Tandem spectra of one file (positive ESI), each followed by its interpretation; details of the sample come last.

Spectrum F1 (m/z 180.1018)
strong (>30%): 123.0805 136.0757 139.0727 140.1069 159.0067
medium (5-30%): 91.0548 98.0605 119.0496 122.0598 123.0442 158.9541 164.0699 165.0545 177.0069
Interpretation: The ion is C10H14NO2+. Observed at 451 s.
Annotated peaks: m/z 91.0548 C7H7+ (C3H7NO2 lost); m/z 98.0605 C5H8NO+ (C5H6O lost); m/z 119.0496 C8H7O+ (C2H7NO lost); m/z 122.0598 C7H8NO+ (C3H6O lost); m/z 123.0442 C7H7O2+ (C3H7N lost); m/z 123.0805 C8H11O+ (C2H3NO lost); m/z 136.0757 C8H10NO+ (C2H4O lost)

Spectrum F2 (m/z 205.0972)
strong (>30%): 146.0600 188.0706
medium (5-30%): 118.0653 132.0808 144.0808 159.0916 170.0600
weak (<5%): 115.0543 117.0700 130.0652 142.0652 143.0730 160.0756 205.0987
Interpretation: Neutral formula C11H12N2O2 ([M+H]+); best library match Tryptophan, SMILES C(=O)(O)C(N)Cc1c[nH]c2ccccc12. Ambiguous: O=C(O)CNCc1c[nH]c2ccccc12 fits too. (Organoheterocyclic compounds > Indoles and derivatives). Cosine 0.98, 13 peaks. Observed at 454 s.
Annotated peaks: m/z 115.0543 C9H7+ (C2H6N2O2 lost); m/z 117.0700 C9H9+ (C2H4N2O2 lost); m/z 118.0653 C8H8N+ (C3H5NO2 lost); m/z 130.0652 C9H8N+ (C2H5NO2 lost); m/z 132.0808 C9H10N+ (C2H3NO2 lost); m/z 142.0652 C10H8N+ (CH5NO2 lost); m/z 144.0808 C10H10N+ (CH3NO2 lost); m/z 146.0600 C9H8NO+ (C2H5NO lost); m/z 159.0916 C10H11N2+ (CH2O2 lost); m/z 160.0756 C10H10NO+ (CH3NO lost); m/z 170.0600 C11H8NO+ (H2O + NH3 lost); m/z 188.0706 C11H10NO2+ (NH3 lost); m/z 205.0987 precursor

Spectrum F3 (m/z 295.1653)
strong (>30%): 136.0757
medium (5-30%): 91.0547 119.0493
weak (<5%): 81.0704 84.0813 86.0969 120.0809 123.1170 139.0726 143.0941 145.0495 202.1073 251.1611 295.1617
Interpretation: H-Tyr-Leu-OH, CC(C)CC(NC(=O)C(N)Cc1ccc(O)cc1)C(=O)O or a close isomer (C15H22N2O4, [M+H]+). Class: Carboxylic acids and derivatives. Observed at 462 s.
Chance of each structure for C15H22N2O4 [M+H]+: H-Tyr-Leu-OH, CC(C)CC(NC(=O)C(N)Cc1ccc(O)cc1)C(=O)O: 0.39; H-Tyr-Ile-OH, CCC(C)C(NC(=O)C(N)Cc1ccc(O)cc1)C(=O)O: 0.09; something else: 0.52
Annotated peaks: m/z 86.0969 C5H12N+; m/z 91.0547 C7H7+; m/z 119.0493 C8H7O+; m/z 136.0757 C8H10NO+

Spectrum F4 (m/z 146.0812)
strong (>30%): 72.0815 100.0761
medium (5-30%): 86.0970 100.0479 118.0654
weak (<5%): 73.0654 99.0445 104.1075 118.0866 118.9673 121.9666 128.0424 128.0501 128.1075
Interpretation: C6H12NO3+; most likely C6H11NO3 as [M+H]+. No structure assigned. Class: Carboxylic acids and derivatives. Observed at 469 s.
Annotated peaks: m/z 72.0815 C4H10N+ (C2H2O3 lost); m/z 100.0761 C5H10NO+ (CH2O2 lost)

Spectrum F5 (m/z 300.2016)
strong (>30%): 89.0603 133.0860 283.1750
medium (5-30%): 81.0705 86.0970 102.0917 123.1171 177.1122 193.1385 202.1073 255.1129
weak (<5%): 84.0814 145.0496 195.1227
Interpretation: [M+NH4]+ of C12H26O7: Hexaethylene glycol, OCCOCCOCCOCCOCCOCCO. Class: Organooxygen compounds. Observed at 472 s.
Chance of each structure for C12H26O7 [M+NH4]+: Hexaethylene glycol, OCCOCCOCCOCCOCCOCCO: 0.91; something else: 0.09
Annotated peaks: m/z 81.0705 C6H9+; m/z 89.0603 C4H9O2+ (*CCOCCO); m/z 123.1171 C9H15+; m/z 133.0860 C6H13O3+ (*CCOCCOCCO); m/z 145.0496 C6H9O4+; m/z 202.1073 C9H16NO4+ (C3H14O3 lost); m/z 283.1750 C12H27O7+ (NH3 lost)

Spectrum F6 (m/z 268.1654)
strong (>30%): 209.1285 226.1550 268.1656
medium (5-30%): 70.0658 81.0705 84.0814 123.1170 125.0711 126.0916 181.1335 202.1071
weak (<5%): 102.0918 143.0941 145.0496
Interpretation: C13H22N3O3+; most likely C13H21N3O3 as [M+H]+. No structure assigned. Class: Carboxylic acids and derivatives. Observed at 472 s.
Chance of each structure for C13H21N3O3 [M+H]+: CC(=O)NCCCCC1NC(=O)C2CCCN2C1=O (in silico): 0.21; something else: 0.79
Annotated peaks: m/z 70.0658 C4H8N+; m/z 81.0705 C6H9+; m/z 84.0814 C5H10N+; m/z 102.0918 C5H12NO+; m/z 123.1170 C9H15+; m/z 125.0711 C6H9N2O+; m/z 126.0916 C7H12NO+; m/z 181.1335 C10H17N2O+ (C3H5NO2 lost); m/z 209.1285 C11H17N2O2+ (C2H5NO lost); m/z 226.1550 C11H20N3O2+ (C2H2O lost); m/z 268.1656 precursor

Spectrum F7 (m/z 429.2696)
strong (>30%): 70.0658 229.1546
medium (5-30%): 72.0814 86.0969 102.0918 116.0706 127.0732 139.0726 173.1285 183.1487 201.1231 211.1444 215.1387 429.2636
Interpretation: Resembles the [M+H]+ spectrum of diprotin A (CCC(C)C(N)C(=O)N1CCCC1C(=O)NC(C(=O)O)C(C)CC, m/z 342.2387); the precursor differs by +C3H5NO2. That gives C20H36N4O6 ([M+H]+). The formula is firmer than the structure. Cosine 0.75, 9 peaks. Observed at 473 s.
Annotated peaks: m/z 70.0658 C4H8N+; m/z 72.0814 C4H10N+; m/z 86.0969 C5H12N+; m/z 116.0706 C5H10NO2+; m/z 173.1285 C8H17N2O2+; m/z 183.1487 C10H19N2O+; m/z 211.1444 C11H19N2O2+; m/z 229.1546 C11H21N2O3+

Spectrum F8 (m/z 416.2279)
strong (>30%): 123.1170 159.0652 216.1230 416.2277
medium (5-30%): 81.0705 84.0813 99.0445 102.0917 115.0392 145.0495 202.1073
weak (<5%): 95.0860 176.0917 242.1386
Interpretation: The ion is C20H34NO8+. Observed at 476 s.
Annotated peaks: m/z 81.0705 C6H9+; m/z 84.0813 C5H10N+; m/z 99.0445 C5H7O2+; m/z 102.0917 C5H12NO+; m/z 115.0392 C5H7O3+; m/z 123.1170 C9H15+; m/z 145.0495 C6H9O4+; m/z 159.0652 C7H11O4+; m/z 176.0917 C7H14NO4+; m/z 202.1073 C9H16NO4+; m/z 216.1230 C10H18NO4+; m/z 242.1386 C12H20NO4+; m/z 416.2277 precursor

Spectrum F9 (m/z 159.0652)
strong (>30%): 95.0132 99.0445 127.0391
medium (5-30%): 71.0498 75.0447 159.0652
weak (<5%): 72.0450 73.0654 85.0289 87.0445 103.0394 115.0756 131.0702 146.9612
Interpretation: The ion is C7H11O4+. May be an in-source fragment of F8. Observed at 479 s.
Annotated peaks: m/z 71.0498 C4H7O+ (C3H4O3 lost); m/z 75.0447 C3H7O2+ (C4H4O2 lost); m/z 95.0132 C5H3O2+ (C2H8O2 lost); m/z 99.0445 C5H7O2+ (C2H4O2 lost); m/z 127.0391 C6H7O3+ (CH4O lost); m/z 159.0652 precursor

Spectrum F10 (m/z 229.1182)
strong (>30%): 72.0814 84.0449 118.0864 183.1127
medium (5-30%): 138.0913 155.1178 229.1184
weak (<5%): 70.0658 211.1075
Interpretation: The ion is C10H17N2O4+. Class: Carboxylic acids and derivatives. Observed at 479 s.
Chance of each structure for C10H16N2O4 [M+H]+: Pyroglutamylvaline, CC(C)C(NC(=O)C1CCC(=O)N1)C(=O)O: 0.29; 3-(3,6-dioxo-5-propan-2-ylpiperazin-2-yl)propanoic acid, CC(C)C1NC(=O)C(CCC(=O)O)NC1=O: 0.07; something else: 0.64
Annotated peaks: m/z 72.0814 C4H10N+; m/z 84.0449 C4H6NO+; m/z 118.0864 C5H12NO2+; m/z 138.0913 C8H12NO+ (C2H5NO3 lost); m/z 155.1178 C8H15N2O+ (C2H2O3 lost); m/z 183.1127 C9H15N2O2+ (CH2O2 lost); m/z 229.1184 precursor

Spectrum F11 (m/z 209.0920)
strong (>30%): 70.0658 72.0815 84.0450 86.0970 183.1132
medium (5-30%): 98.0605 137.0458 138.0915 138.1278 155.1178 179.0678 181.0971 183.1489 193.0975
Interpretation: Ion formula probably C10H13N2O3+. Observed at 480 s.
Annotated peaks: m/z 70.0658 C4H8N+; m/z 72.0815 C4H10N+; m/z 84.0450 C4H6NO+; m/z 98.0605 C5H8NO+; m/z 138.0915 C8H12NO+ (C2HNO2 lost); m/z 181.0971 C9H13N2O2+ (CO lost)

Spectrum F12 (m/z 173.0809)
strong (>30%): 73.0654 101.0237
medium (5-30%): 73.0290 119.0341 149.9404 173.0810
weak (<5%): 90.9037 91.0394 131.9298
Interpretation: The ion is C8H13O4+. Observed at 481 s.
Annotated peaks: m/z 73.0290 C3H5O2+; m/z 73.0654 C4H9O+; m/z 101.0237 C4H5O3+ (C4H8O lost); m/z 119.0341 C4H7O4+ (C4H6 lost); m/z 173.0810 precursor

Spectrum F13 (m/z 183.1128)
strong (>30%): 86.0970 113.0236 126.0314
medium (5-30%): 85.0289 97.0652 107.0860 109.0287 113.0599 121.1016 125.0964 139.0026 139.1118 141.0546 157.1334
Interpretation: The ion is C9H15N2O2+. Another ion of the same compound would help confirm this. Observed at 481 s.
Annotated peaks: m/z 85.0289 C4H5O2+ (C5H10N2 lost); m/z 86.0970 C5H12N+ (C4H3NO2 lost); m/z 97.0652 C6H9O+ (C3H6N2O lost); m/z 107.0860 C8H11+ (CH4N2O2 lost); m/z 109.0287 C6H5O2+ (C3H10N2 lost); m/z 113.0599 C6H9O2+ (C3H6N2 lost); m/z 125.0964 C8H13O+ (CH2N2O lost)

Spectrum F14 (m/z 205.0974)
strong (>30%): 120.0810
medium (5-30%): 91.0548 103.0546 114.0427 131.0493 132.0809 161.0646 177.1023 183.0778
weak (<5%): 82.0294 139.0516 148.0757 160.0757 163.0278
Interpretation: The ion is C11H13N2O2+. Class: Carboxylic acids and derivatives. Observed at 485 s.
Annotated peaks: m/z 91.0548 C7H7+; m/z 103.0546 C8H7+; m/z 120.0810 C8H10N+ (C3H3NO2 lost); m/z 131.0493 C9H7O+ (C2H6N2O lost); m/z 132.0809 C9H10N+ (C2H3NO2 lost); m/z 148.0757 C9H10NO+ (C2H3NO lost); m/z 160.0757 C10H10NO+ (CH3NO lost); m/z 177.1023 C10H13N2O+ (CO lost)

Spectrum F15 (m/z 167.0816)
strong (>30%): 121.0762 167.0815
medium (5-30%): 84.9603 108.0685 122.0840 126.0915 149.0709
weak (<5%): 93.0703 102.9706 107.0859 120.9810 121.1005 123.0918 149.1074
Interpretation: C8H11N2O2+; most likely C8H10N2O2 as [M+H]+. No structure assigned. Observed at 488 s.
Annotated peaks: m/z 93.0703 C7H9+ (CH2N2O2 lost); m/z 108.0685 C6H8N2+•; m/z 121.0762 C7H9N2+ (CH2O2 lost); m/z 122.0840 C7H10N2+•; m/z 123.0918 C7H11N2+ (CO2 lost); m/z 149.0709 C8H9N2O+ (H2O lost); m/z 167.0815 precursor

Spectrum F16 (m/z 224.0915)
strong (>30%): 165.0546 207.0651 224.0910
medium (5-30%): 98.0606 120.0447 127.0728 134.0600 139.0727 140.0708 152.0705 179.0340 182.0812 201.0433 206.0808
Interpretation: C11H14NO4+; most likely C11H13NO4 as [M+H]+. No structure assigned. Observed at 488 s.
Annotated peaks: m/z 98.0606 C5H8NO+; m/z 120.0447 C7H6NO+; m/z 134.0600 C8H8NO+ (C3H6O3 lost); m/z 140.0708 C7H10NO2+ (C4H4O2 lost); m/z 152.0705 C8H10NO2+ (C3H4O2 lost); m/z 165.0546 C9H9O3+ (C2H5NO lost); m/z 179.0340 C9H7O4+ (C2H7N lost); m/z 182.0812 C9H12NO3+ (C2H2O lost); m/z 206.0808 C11H12NO3+ (H2O lost); m/z 207.0651 C11H11O4+ (NH3 lost); m/z 224.0910 precursor

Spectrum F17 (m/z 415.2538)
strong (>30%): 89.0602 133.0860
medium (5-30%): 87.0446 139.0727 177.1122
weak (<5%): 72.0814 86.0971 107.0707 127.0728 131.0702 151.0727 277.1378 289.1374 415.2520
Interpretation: Tentative: Nonaethylene glycol (C18H38O10, [M+H]+), OCCOCCOCCOCCOCCOCCOCCOCCOCCO, or a close isomer. Class: Organooxygen compounds. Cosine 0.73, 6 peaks. Observed at 491 s.
Annotated peaks: m/z 87.0446 C4H7O2+; m/z 89.0602 C4H9O2+; m/z 107.0707 C4H11O3+; m/z 131.0702 C6H11O3+; m/z 133.0860 C6H13O3+; m/z 177.1122 C8H17O4+; m/z 415.2520 precursor

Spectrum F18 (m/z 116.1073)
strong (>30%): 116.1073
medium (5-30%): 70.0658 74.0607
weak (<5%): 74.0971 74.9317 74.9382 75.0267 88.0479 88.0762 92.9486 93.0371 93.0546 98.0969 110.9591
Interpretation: The ion is C6H14NO+. Observed at 494 s.
Annotated peaks: m/z 70.0658 C4H8N+ (C2H6O lost); m/z 74.0607 C3H8NO+ (C3H6 lost); m/z 74.0971 C4H12N+ (C2H2O lost); m/z 88.0762 C4H10NO+ (C2H4 lost); m/z 98.0969 C6H12N+ (H2O lost); m/z 116.1073 precursor

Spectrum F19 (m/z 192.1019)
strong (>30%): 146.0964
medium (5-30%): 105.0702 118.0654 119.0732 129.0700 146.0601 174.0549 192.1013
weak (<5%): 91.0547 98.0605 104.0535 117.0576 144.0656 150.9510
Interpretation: The ion is C11H14NO2+. Observed at 497 s.
Annotated peaks: m/z 91.0547 C7H7+; m/z 98.0605 C5H8NO+ (C6H6O lost); m/z 105.0702 C8H9+ (C3H5NO2 lost); m/z 118.0654 C8H8N+ (C3H6O2 lost); m/z 119.0732 C8H9N+•; m/z 129.0700 C10H9+ (CH5NO2 lost); m/z 146.0601 C9H8NO+ (C2H6O lost); m/z 146.0964 C10H12N+ (CH2O2 lost); m/z 192.1013 precursor

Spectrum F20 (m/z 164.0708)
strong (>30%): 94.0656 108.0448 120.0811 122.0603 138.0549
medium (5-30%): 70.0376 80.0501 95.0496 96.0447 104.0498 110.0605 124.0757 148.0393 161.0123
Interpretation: The ion is C9H10NO2+. Observed at 498 s.
Annotated peaks: m/z 80.0501 C5H6N+ (C4H4O2 lost); m/z 94.0656 C6H8N+ (C3H2O2 lost); m/z 95.0496 C6H7O+ (C3H3NO lost); m/z 96.0447 C5H6NO+ (C4H4O lost); m/z 104.0498 C7H6N+ (C2H4O2 lost); m/z 108.0448 C6H6NO+ (C3H4O lost); m/z 110.0605 C6H8NO+ (C3H2O lost); m/z 120.0811 C8H10N+ (CO2 lost); m/z 122.0603 C7H8NO+ (C2H2O lost); m/z 138.0549 C7H8NO2+ (C2H2 lost); m/z 148.0393 C8H6NO2+ (CH4 lost)

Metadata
Organism listed for the study: Streptomyces
Mass spectrometer: Q Exactive
Extract: methanol
Data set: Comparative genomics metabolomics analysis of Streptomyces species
Tags: Clavulanic acid, Streptomyces, Microbial metabolomics
Repository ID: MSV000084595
